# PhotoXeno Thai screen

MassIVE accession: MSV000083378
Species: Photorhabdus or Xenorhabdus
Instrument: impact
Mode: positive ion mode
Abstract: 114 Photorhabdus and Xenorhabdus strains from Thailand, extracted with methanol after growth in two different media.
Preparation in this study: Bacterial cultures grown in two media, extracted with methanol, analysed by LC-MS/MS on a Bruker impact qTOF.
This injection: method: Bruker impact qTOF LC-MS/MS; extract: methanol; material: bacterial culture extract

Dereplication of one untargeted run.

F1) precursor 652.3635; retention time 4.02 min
181.0971 ... 4 (C9H13N2O2+)
208.1084 ... 14
209.0922 ... 5 (C10H13N2O3+)
211.1438 ... 4 (C11H19N2O2+)
217.1183 ... 30
226.1185 ... 6 (C10H16N3O3+)
276.1710 ... 5
314.1710 ... 100
315.1740 ... 15
321.1920 ... 6
322.1767 ... 11
339.2027 ... 19
427.2550 ... 5
634.3554 ... 15 (C30H48N7O8+ (H2O lost))
635.3530 ... 6
652.3656 ... 38 (precursor)
-> Likely formula C30H49N7O9 ([M+H]+, ion C30H50N7O9+). Class: Polypeptides. (p = 0.96).
Possible structures for C30H49N7O9 [M+H]+ (probability): CC(C)CC(NC(=O)C1CCCN1C(=O)C(N)CCC(N)=O)C(=O)N1CCCC1C(=O)N1CCCC1C(=O)NC(C(=O)O)C(C)O (in silico), p=16% | none of these, p=84%

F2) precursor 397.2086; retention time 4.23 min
96.0434 ... 5 (C5H6NO+)
110.0699 ... 5 (C5H8N3+)
113.0702 ... 8 (C5H9N2O+)
116.0694 ... 4 (C5H10NO2+)
127.0857 ... 10 (C6H11N2O+)
141.0656 ... 16 (C6H9N2O2+)
144.1008 ... 5 (C7H14NO2+)
155.0814 ... 7 (C7H11N2O2+)
169.0608 ... 17 (C7H9N2O3+)
183.0762 ... 11 (C8H11N2O3+)
183.1494 ... 48 (C10H19N2O+)
184.1523 ... 4
229.1547 ... 100
230.1573 ... 9
238.1182 ... 7 (C11H16N3O3+ (C7H13NO3 lost))
266.1138 ... 47
267.1172 ... 5
286.1765 ... 5 (C13H24N3O4+ (C5H5NO2 lost))
351.2028 ... 32 (C17H27N4O4+ (CH2O2 lost))
352.2067 ... 7
-> Likely formula C18H28N4O6 ([M+H]+, ion C18H29N4O6+). Class: Polypeptides. (p = 0.94).
Possible structures for C18H28N4O6 [M+H]+ (probability): CCC(C)C(NC(=O)C1CCCN1C(=O)CNC(=O)C1CCC(=O)N1)C(=O)O (in silico), p=18% | CC(C)CC(NC(=O)C1CCCN1C(=O)CNC(=O)C1CCC(=O)N1)C(=O)O (in silico), p=5% | none of these, p=77%

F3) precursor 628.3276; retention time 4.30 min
127.0857 ... 6 (C6H11N2O+)
155.0809 ... 20 (C7H11N2O2+)
186.1235 ... 19 (C8H16N3O2+)
187.0713 ... 6
214.1187 ... 5
243.1337 ... 10
256.1290 ... 5
284.1239 ... 33
302.1350 ... 4
318.1656 ... 4
415.2183 ... 100
416.2213 ... 18
-> Likely formula C27H45N7O10 ([M+H]+, ion C27H46N7O10+). (p = 0.99).
Possible structures for C27H45N7O10 [M+H]+ (probability): CCC(C)C(NC(=O)C(CCC(=O)O)NC(=O)CNC(=O)C1CCCN1C(=O)C(NC(=O)C(N)CC(N)=O)C(C)C)C(=O)O (in silico), p=8% | CC(C)CC(NC(=O)C(CCC(=O)O)NC(=O)CNC(=O)C1CCCN1C(=O)C(NC(=O)C(N)CC(N)=O)C(C)C)C(=O)O (in silico), p=3% | none of these, p=89%

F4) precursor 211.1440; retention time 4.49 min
98.0588 ... 74 (C5H8NO+ (C6H11NO lost))
99.0620 ... 7
103.0531 ... 30 (C8H7+ (C3H12N2O2 lost))
110.0592 ... 6 (C6H8NO+ (C5H11NO lost))
114.0902 ... 37 (C6H12NO+ (C5H7NO lost))
120.0797 ... 100
121.0833 ... 11
127.0864 ... 7 (C6H11N2O+ (C5H8O lost))
138.1268 ... 32 (C9H16N+ (C2H3NO2 lost))
153.0649 ... 6 (C7H9N2O2+ (C4H10 lost))
154.0728 ... 22
155.1530 ... 6 (C9H19N2+ (C2O2 lost))
183.1489 ... 16 (C10H19N2O+ (CO lost))
211.1438 ... 47 (precursor)
-> Cyclo(proline-leucine), CC(C)CC1NC(=O)C2CCCN2C1=O or a close isomer (C11H18N2O2, [M+H]+). (p = 0.98).
Possible structures for C11H18N2O2 [M+H]+ (probability): Cyclo(proline-leucine), CC(C)CC1NC(=O)C2CCCN2C1=O, p=14% | none of these, p=86%

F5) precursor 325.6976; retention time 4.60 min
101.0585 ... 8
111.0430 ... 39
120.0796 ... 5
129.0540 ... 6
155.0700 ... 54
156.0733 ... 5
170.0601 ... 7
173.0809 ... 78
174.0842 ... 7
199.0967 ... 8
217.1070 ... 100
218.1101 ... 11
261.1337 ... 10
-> Unknown.

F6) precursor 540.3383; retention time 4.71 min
98.0587 ... 12 (C5H8NO+)
126.0541 ... 16 (C6H8NO2+)
183.1492 ... 60 (C10H19N2O+)
184.1527 ... 7
195.1129 ... 6 (C10H15N2O2+)
211.1440 ... 66 (C11H19N2O2+)
212.1470 ... 7
233.1496 ... 7
308.1967 ... 14 (C16H26N3O3+)
312.1916 ... 6 (C15H26N3O4+)
330.2020 ... 30
331.2056 ... 5
421.2815 ... 5
427.2548 ... 100
428.2577 ... 20
540.3387 ... 34 (precursor)
-> Likely formula C26H45N5O7 ([M+H]+, ion C26H46N5O7+). Class: Polypeptides. (p = 0.98).
Possible structures for C26H45N5O7 [M+H]+ (probability): CCC(C)C(N)C(=O)N1CCCC1C(=O)N1CCCC1C(=O)NC(CC(C)C)C(=O)NC(C(=O)O)C(C)O, p=46% | CCC(C)C(N)C(=O)N1CCCC1C(=O)N1CCCC1C(=O)NC(C(=O)NC(C(=O)O)C(C)O)C(C)CC (in silico), p=4% | CC(C)CC(N)C(=O)N1CCCC1C(=O)N1CCCC1C(=O)NC(CC(C)C)C(=O)NC(C(=O)O)C(C)O (in silico), p=3% | none of these, p=47%

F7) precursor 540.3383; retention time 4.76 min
98.0588 ... 12 (C5H8NO+)
126.0542 ... 16 (C6H8NO2+)
183.1492 ... 58 (C10H19N2O+)
184.1525 ... 5
195.1130 ... 6 (C10H15N2O2+)
211.1441 ... 66 (C11H19N2O2+)
212.1474 ... 7
233.1494 ... 6 (C10H21N2O4+)
308.1964 ... 13 (C16H26N3O3+)
312.1920 ... 5 (C15H26N3O4+)
330.2024 ... 27
331.2050 ... 4
421.2799 ... 5 (C22H37N4O4+ (C4H9NO3 lost))
427.2549 ... 100
428.2579 ... 19
540.3392 ... 34 (precursor)
-> Likely formula C26H45N5O7 ([M+H]+, ion C26H46N5O7+). Class: Polypeptides. (p = 0.98).
Possible structures for C26H45N5O7 [M+H]+ (probability): CCC(C)C(N)C(=O)N1CCCC1C(=O)N1CCCC1C(=O)NC(CC(C)C)C(=O)NC(C(=O)O)C(C)O, p=46% | CCC(C)C(N)C(=O)N1CCCC1C(=O)N1CCCC1C(=O)NC(C(=O)NC(C(=O)O)C(C)O)C(C)CC (in silico), p=4% | CC(C)CC(N)C(=O)N1CCCC1C(=O)N1CCCC1C(=O)NC(CC(C)C)C(=O)NC(C(=O)O)C(C)O (in silico), p=3% | none of these, p=47%

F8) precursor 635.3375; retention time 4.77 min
211.1443 ... 5 (C11H19N2O2+)
217.1183 ... 31
229.1545 ... 6 (C11H21N2O3+)
296.1611 ... 7
314.1710 ... 100
315.1740 ... 14
391.2337 ... 5
419.2290 ... 6
427.2559 ... 7
-> Likely formula C30H46N6O9 ([M+H]+, ion C30H47N6O9+). (p = 0.92).
Possible structures for C30H46N6O9 [M+H]+ (probability): CC(C)CC(NC(=O)C1CCCN1C(=O)C1CCC(=O)N1)C(=O)N1CCCC1C(=O)N1CCCC1C(=O)NC(C(=O)O)C(C)O (in silico), p=13% | CCC(C)C(NC(=O)C1CCCN1C(=O)C1CCC(=O)N1)C(=O)N1CCCC1C(=O)N1CCCC1C(=O)NC(C(=O)O)C(C)O (in silico), p=3% | none of these, p=84%

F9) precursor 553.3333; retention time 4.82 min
167.0813 ... 6 (C8H11N2O2+)
183.1491 ... 16 (C10H19N2O+)
184.1080 ... 9 (C8H14N3O2+)
195.0764 ... 7 (C9H11N2O3+)
211.1441 ... 20 (C11H19N2O2+)
212.1029 ... 41 (C9H14N3O3+)
229.1544 ... 100 (C11H21N2O3+)
230.1577 ... 11
267.1337 ... 6
308.1604 ... 5 (C15H22N3O4+)
309.1453 ... 13 (C15H21N2O5+)
325.1869 ... 31 (C15H25N4O4+)
326.1727 ... 9 (C15H24N3O5+)
343.1975 ... 15
440.2499 ... 27
441.2533 ... 6
553.3340 ... 94 (precursor)
-> Likely formula C26H44N6O7 ([M+H]+, ion C26H45N6O7+). (p = 1.00)

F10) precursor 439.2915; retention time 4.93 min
98.0587 ... 21 (C5H8NO+)
126.0541 ... 18 (C6H8NO2+)
183.1491 ... 39 (C10H19N2O+)
184.1522 ... 4
195.1124 ... 4 (C10H15N2O2+)
211.1439 ... 37 (C11H19N2O2+)
212.1471 ... 4
229.1545 ... 100 (C11H21N2O3+)
230.1574 ... 10
326.2071 ... 97
327.2104 ... 16
439.2908 ... 8 (precursor)
-> Likely formula C22H38N4O5 ([M+H]+, ion C22H39N4O5+). Class: Polypeptides. (p = 0.99).
Possible structures for C22H38N4O5 [M+H]+ (probability): CC(C)CC(N)C(=O)N1CCCC1C(=O)N1CCCC1C(=O)NC(CC(C)C)C(=O)O, p=9% | CCC(C)C(N)C(=O)N1CCCC1C(=O)N1CCCC1C(=O)NC(CC(C)C)C(=O)O (in silico), p=7% | CCC(C)C(NC(=O)C1CCCN1C(=O)C1CCCN1C(=O)C(N)CC(C)C)C(=O)O (in silico), p=4% | CCC(C)C(N)C(=O)N1CCCC1C(=O)N1CCCC1C(=O)NC(C(=O)O)C(C)CC (in silico), p=4% | none of these, p=76%

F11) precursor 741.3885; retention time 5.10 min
120.0798 ... 8
155.0809 ... 23 (C7H11N2O2+)
183.1491 ... 18 (C10H19N2O+)
211.1444 ... 4
213.0867 ... 4
217.1333 ... 12 (C13H17N2O+)
230.1134 ... 61
231.1165 ... 5
240.1703 ... 7 (C12H22N3O2+)
244.1292 ... 4
245.1286 ... 10
252.1342 ... 10
268.1657 ... 4
284.1381 ... 3 (C16H18N3O2+)
302.1497 ... 8
337.2231 ... 27
338.2271 ... 5
365.2182 ... 24
366.2212 ... 4
399.2029 ... 5
415.2198 ... 6
440.2502 ... 4
484.2920 ... 28
485.2948 ... 9
512.2866 ... 32
513.2894 ... 9
594.3246 ... 9
741.3901 ... 100 (precursor)
-> Likely formula C36H52N8O9 ([M+H]+, ion C36H53N8O9+). (p = 0.99).
Possible structures for C36H52N8O9 [M+H]+ (probability): CCC(C)C(NC(=O)C1CCCN1C(=O)CNC(=O)C1CCCN1C(=O)C(N)Cc1ccccc1)C(=O)N1CCCC1C(=O)NC(CC(N)=O)C(=O)O, p=48% | none of these, p=52%

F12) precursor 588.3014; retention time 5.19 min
120.0796 ... 5
199.1078 ... 21 (C9H15N2O3+)
217.1335 ... 24 (C13H17N2O+)
227.1026 ... 38
228.1065 ... 4
229.1180 ... 13 (C10H17N2O4+)
245.1283 ... 14
247.1287 ... 8
326.1708 ... 5
344.1815 ... 100
345.1850 ... 15
491.2499 ... 6 (C24H35N4O7+ (C5H7NO lost))
588.3028 ... 21 (precursor)
-> Likely formula C29H41N5O8 ([M+H]+, ion C29H42N5O8+). Class: Polypeptides. (p = 0.99).
Possible structures for C29H41N5O8 [M+H]+ (probability): CC(C)C(NC(=O)C(CCC(=O)O)NC(=O)C1CCCN1C(=O)C(Cc1ccccc1)NC(=O)C1CCCN1)C(=O)O (in silico), p=18% | CC(C)C(NC(=O)C(CCC(=O)O)NC(=O)C1CCCN1C(=O)C1CCCN1C(=O)C(N)Cc1ccccc1)C(=O)O (in silico), p=3% | none of these, p=79%
